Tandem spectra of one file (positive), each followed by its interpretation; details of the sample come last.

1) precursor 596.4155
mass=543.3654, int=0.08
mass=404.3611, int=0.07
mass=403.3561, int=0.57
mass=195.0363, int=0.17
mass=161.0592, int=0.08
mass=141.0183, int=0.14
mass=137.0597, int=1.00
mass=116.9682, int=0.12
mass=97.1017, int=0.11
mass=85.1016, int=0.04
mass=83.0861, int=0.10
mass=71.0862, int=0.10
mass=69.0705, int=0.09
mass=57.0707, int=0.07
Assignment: Likely formula C33H54O8 ([M+NH4]+, ion C33H58NO8+). Confidence 0.95. RT = 6.5 min.
Peaks: 57.0707 = C4H9+; 69.0705 = C5H9+; 71.0862 = C5H11+; 83.0861 = C6H11+; 97.1017 = C7H13+; 137.0597 = C8H9O2+; 141.0183 = C6H5O4+

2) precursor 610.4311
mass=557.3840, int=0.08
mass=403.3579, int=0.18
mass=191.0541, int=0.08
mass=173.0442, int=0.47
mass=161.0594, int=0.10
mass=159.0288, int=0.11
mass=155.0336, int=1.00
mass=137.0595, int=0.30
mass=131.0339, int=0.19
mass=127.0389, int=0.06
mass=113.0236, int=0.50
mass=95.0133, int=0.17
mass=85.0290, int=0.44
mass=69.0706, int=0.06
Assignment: Likely formula C34H56O8 ([M+NH4]+, ion C34H60NO8+). Confidence 0.97. RT = 8.7 min.
Peaks: 69.0706 = C5H9+; 85.0290 = C4H5O2+; 95.0133 = C5H3O2+; 113.0236 = C5H5O3+; 127.0389 = C6H7O3+; 131.0339 = C5H7O4+; 137.0595 = C8H9O2+; 155.0336 = C7H7O4+; 159.0288 = C6H7O5+; 161.0594 = C10H9O2+; 173.0442 = C7H9O5+; 403.3579 = C27H47O2+; 557.3840 = C34H53O6+ loss of 2 H2O + NH3

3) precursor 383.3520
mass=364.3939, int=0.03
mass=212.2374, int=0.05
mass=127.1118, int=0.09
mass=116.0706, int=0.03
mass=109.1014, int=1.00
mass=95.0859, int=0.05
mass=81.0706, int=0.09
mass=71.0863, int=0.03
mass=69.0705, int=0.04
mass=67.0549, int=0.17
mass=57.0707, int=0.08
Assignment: Composition C24H47O3+; not identified further. Likely class: Fatty Acyls. Confidence 1.00. RT = 6.6 min.
Peaks: 57.0707 = C4H9+; 67.0549 = C5H7+; 69.0705 = C5H9+; 81.0706 = C6H9+; 95.0859 = C7H11+; 109.1014 = C8H13+; 127.1118 = C8H15O+

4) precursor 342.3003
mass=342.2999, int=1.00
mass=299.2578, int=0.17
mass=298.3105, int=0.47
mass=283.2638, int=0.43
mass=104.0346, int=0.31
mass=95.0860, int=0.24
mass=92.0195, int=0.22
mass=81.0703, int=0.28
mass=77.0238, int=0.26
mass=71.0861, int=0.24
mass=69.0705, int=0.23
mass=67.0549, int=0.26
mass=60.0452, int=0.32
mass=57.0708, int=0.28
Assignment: Composition C20H40NO3+; not identified further. Confidence 0.96. RT = 8.3 min.
Peaks: 57.0708 = C4H9+; 60.0452 = C2H6NO+; 67.0549 = C5H7+; 69.0705 = C5H9+; 71.0861 = C5H11+; 77.0238 = C2H5O3+; 81.0703 = C6H9+; 95.0860 = C7H11+; 104.0346 = C3H6NO3+; 283.2638 = C18H35O2+ loss of C2H5NO; 298.3105 = C19H40NO+ loss of CO2; 342.2999 = precursor

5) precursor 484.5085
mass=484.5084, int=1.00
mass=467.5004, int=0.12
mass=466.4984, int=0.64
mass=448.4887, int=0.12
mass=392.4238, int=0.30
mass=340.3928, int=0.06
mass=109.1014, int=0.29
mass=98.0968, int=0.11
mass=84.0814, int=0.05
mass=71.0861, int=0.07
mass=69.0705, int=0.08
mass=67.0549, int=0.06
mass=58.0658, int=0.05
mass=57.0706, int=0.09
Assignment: Likely formula C31H65NO2 ([M+H]+, ion C31H66NO2+). Confidence 0.90. RT = 8.6 min.
Peaks: 57.0706 = C4H9+; 58.0658 = C3H8N+; 67.0549 = C5H7+; 69.0705 = C5H9+; 71.0861 = C5H11+; 84.0814 = C5H10N+; 98.0968 = C6H12N+; 109.1014 = C8H13+; 448.4887 = C31H62N+ loss of 2 H2O; 466.4984 = C31H64NO+ loss of H2O; 484.5084 = precursor

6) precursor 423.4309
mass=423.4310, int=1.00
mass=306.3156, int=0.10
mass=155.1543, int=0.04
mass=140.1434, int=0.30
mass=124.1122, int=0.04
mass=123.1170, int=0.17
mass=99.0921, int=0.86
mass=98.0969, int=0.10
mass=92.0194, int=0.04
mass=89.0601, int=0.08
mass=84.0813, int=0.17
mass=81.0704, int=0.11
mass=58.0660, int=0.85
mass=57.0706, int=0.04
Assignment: Likely formula C27H54N2O ([M+H]+, ion C27H55N2O+). Confidence 0.94. RT = 6.4 min.
Peaks: 57.0706 = C4H9+; 58.0660 = C3H8N+; 81.0704 = C6H9+; 84.0813 = C5H10N+; 98.0969 = C6H12N+; 99.0921 = C5H11N2+; 123.1170 = C9H15+; 124.1122 = C8H14N+; 140.1434 = C9H18N+; 155.1543 = C9H19N2+; 306.3156 = C21H40N+; 423.4310 = precursor
Chance of each structure for C27H54N2O [M+H]+: N-(2,2,6,6-tetramethylpiperidin-4-yl)octadecanamide, CCCCCCCCCCCCCCCCCC(=O)NC1CC(C)(C)NC(C)(C)C1 0.39; something else 0.61

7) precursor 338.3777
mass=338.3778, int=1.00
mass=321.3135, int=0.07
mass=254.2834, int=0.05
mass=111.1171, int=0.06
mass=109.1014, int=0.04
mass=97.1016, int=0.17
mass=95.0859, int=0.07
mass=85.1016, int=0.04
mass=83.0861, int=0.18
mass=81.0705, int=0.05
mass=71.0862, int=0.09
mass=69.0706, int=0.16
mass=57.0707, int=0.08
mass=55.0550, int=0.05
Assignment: Composition C23H48N+; not identified further. Confidence 0.92. RT = 6.2 min.
Peaks: 55.0550 = C4H7+; 57.0707 = C4H9+; 69.0706 = C5H9+; 71.0862 = C5H11+; 81.0705 = C6H9+; 83.0861 = C6H11+; 85.1016 = C6H13+; 95.0859 = C7H11+; 97.1016 = C7H13+; 109.1014 = C8H13+; 111.1171 = C8H15+; 338.3778 = precursor

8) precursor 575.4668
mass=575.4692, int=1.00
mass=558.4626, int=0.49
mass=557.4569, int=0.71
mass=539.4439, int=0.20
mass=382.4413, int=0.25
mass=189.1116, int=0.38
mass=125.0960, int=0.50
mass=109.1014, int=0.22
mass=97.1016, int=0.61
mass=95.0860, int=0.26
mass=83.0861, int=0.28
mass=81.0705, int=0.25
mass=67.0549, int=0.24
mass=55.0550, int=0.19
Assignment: Best ion formula, uncertain: C36H63O5+. Confidence 0.90. RT = 8.8 min.
Peaks: 55.0550 = C4H7+; 67.0549 = C5H7+; 81.0705 = C6H9+; 83.0861 = C6H11+; 95.0860 = C7H11+; 97.1016 = C7H13+; 109.1014 = C8H13+; 125.0960 = C8H13O+; 557.4569 = C36H61O4+ loss of H2O; 575.4692 = precursor

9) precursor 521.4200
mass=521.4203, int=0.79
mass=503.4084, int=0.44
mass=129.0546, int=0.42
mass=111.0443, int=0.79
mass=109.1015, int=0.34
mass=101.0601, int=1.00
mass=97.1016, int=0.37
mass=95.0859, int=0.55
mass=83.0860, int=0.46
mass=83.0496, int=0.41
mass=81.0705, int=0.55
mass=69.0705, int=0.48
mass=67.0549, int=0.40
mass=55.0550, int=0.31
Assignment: Formula only (level 4): ion C32H57O5+; adduct uncertain. RT = 7.0 min.
Peaks: 55.0550 = C4H7+; 67.0549 = C5H7+; 69.0705 = C5H9+; 81.0705 = C6H9+; 83.0496 = C5H7O+; 83.0860 = C6H11+; 95.0859 = C7H11+; 97.1016 = C7H13+; 101.0601 = C5H9O2+; 109.1015 = C8H13+; 111.0443 = C6H7O2+; 129.0546 = C6H9O3+; 521.4203 = precursor

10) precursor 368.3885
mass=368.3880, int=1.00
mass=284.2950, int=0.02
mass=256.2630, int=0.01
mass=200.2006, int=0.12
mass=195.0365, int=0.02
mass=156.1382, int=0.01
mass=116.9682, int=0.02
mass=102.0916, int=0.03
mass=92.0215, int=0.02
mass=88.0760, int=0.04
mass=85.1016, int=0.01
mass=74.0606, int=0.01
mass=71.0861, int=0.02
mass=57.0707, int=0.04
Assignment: Likely formula C24H49NO ([M+H]+, ion C24H50NO+). Confidence 0.99. RT = 9.9 min.
Peaks: 57.0707 = C4H9+; 71.0861 = C5H11+; 74.0606 = C3H8NO+; 85.1016 = C6H13+; 88.0760 = C4H10NO+; 102.0916 = C5H12NO+; 156.1382 = C9H18NO+; 200.2006 = C12H26NO+; 284.2950 = C18H38NO+ loss of C6H12; 368.3880 = precursor
Chance of each structure for C24H49NO [M+H]+: N-dodecyldodecanamide, CCCCCCCCCCCCNC(=O)CCCCCCCCCCC 0.30; N-octylhexadecanamide, CCCCCCCCCCCCCCCC(=O)NCCCCCCCC 0.14; something else 0.56

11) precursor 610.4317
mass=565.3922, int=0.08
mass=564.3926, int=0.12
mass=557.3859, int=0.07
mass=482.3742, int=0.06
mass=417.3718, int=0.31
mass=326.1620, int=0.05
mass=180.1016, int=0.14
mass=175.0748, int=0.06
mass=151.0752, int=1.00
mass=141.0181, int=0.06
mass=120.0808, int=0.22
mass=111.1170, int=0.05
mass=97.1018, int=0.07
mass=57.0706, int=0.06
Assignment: Composition C34H60NO8+; not identified further. Likely class: Prenol lipids. Confidence 0.95. RT = 7.2 min.
Peaks: 57.0706 = C4H9+; 97.1018 = C7H13+; 111.1170 = C8H15+; 141.0181 = C6H5O4+; 151.0752 = C9H11O2+; 180.1016 = C10H14NO2+; 557.3859 = C34H53O6+ loss of 2 H2O + NH3; 564.3926 = C32H54NO7+ loss of C2H6O

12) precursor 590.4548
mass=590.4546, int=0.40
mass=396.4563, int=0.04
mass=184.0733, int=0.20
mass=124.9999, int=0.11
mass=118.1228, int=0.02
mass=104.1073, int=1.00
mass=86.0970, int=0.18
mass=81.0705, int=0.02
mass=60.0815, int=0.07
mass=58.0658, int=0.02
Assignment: Composition C32H65NO6P+; not identified further. Likely class: Glycerophospholipids. Confidence 0.98. RT = 7.6 min.
Peaks: 60.0815 = C3H10N+; 86.0970 = C5H12N+; 104.1073 = C5H14NO+; 124.9999 = C2H6O4P+; 184.0733 = C5H15NO4P+; 590.4546 = precursor

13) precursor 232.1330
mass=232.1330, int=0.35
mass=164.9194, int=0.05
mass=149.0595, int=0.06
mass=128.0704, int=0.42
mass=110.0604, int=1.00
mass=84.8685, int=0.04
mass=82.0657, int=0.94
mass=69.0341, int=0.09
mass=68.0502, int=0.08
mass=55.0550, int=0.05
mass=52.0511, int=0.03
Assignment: Likely formula C14H17NO2 ([M+H]+, ion C14H18NO2+). Likely class: Organooxygen compounds. Confidence 0.97. RT = 8.4 min.
Peaks: 55.0550 = C4H7+; 68.0502 = C4H6N+; 69.0341 = C4H5O+; 82.0657 = C5H8N+; 110.0604 = C6H8NO+; 128.0704 = C6H10NO2+; 149.0595 = C9H9O2+ loss of C5H9N; 232.1330 = precursor

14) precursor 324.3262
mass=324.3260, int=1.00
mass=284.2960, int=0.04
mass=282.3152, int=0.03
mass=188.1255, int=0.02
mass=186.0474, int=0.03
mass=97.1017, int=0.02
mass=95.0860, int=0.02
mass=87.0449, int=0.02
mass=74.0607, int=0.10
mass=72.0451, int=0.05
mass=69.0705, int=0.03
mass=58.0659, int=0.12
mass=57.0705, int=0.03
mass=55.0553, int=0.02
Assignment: Composition C21H42NO+; not identified further. Confidence 0.99. RT = 7.9 min.
Peaks: 55.0553 = C4H7+; 57.0705 = C4H9+; 58.0659 = C3H8N+; 69.0705 = C5H9+; 72.0451 = C3H6NO+; 74.0607 = C3H8NO+; 95.0860 = C7H11+; 97.1017 = C7H13+; 284.2960 = C18H38NO+ loss of C3H4; 324.3260 = precursor

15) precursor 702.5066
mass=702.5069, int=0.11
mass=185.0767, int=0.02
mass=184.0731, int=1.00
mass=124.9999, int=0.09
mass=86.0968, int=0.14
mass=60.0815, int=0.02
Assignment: PC 30:2, C38H72NO8P, [M+H]+; phosphatidylcholine by its class-specific fragments. Sum composition; the individual chains are not resolved. RT = 9.4 min.
Peaks: 86.0968 = C5H12N+; 124.9999 = C2H6O4P+; 184.0731 = C5H15NO4P+; 702.5069 = precursor

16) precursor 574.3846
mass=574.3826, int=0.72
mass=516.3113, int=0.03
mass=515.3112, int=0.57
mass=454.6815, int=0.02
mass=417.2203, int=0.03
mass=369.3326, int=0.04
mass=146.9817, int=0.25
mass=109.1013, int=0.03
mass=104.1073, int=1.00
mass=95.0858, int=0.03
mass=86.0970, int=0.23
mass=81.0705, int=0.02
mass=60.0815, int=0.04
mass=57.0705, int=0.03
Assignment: Lipid LPC 20:0 (C28H58NO7P, [M+Na]+), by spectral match. Class: lysophosphatidylcholine. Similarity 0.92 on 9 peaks. RT = 6.4 min.
Peaks: 57.0705 = C4H9+; 60.0815 = C3H10N+; 86.0970 = C5H12N+; 95.0858 = C7H11+; 104.1073 = C5H14NO+; 109.1013 = C8H13+; 146.9817 = C2H5NaO4P+; 515.3112 = C25H49NaO7P+ loss of C3H9N; 574.3826 = precursor

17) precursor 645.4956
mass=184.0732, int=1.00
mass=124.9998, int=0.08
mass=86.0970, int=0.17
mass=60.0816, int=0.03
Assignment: [M+H]+ of SM 30:2;O2, C35H69N2O6P (rule-based lipid annotation). Sum composition; the individual chains are not resolved. RT = 6.9 min.
Peaks: 86.0970 = C5H12N+; 124.9998 = C2H6O4P+; 184.0732 = C5H15NO4P+

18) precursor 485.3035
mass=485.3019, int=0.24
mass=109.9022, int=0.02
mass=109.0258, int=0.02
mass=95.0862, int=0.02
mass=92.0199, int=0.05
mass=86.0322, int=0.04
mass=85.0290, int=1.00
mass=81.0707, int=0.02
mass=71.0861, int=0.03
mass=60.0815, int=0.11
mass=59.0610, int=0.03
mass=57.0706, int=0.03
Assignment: Not annotated. RT = 8.0 min

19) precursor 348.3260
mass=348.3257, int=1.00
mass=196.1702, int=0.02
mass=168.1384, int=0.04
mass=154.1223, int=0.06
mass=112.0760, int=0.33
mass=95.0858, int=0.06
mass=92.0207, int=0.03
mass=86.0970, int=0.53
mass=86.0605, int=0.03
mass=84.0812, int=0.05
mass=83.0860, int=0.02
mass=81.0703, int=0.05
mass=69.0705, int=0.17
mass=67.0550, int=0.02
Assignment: Composition C23H42NO+; not identified further. Likely class: Piperidines. Confidence 1.00. RT = 6.8 min.
Peaks: 69.0705 = C5H9+; 81.0703 = C6H9+; 84.0812 = C5H10N+; 86.0605 = C4H8NO+; 86.0970 = C5H12N+; 95.0858 = C7H11+; 112.0760 = C6H10NO+; 154.1223 = C9H16NO+; 168.1384 = C10H18NO+; 348.3257 = precursor

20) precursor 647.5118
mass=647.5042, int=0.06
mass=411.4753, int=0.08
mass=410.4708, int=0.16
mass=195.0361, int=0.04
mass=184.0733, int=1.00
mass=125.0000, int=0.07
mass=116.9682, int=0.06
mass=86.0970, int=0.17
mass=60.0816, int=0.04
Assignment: Lipid: SM 30:1;O2 (C35H71N2O6P, [M+H]+). RT = 8.7 min.
Peaks: 86.0970 = C5H12N+; 125.0000 = C2H6O4P+; 184.0733 = C5H15NO4P+

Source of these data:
Organism or sample type: Homo sapiens
Instrument: Q-Exactive MS
Study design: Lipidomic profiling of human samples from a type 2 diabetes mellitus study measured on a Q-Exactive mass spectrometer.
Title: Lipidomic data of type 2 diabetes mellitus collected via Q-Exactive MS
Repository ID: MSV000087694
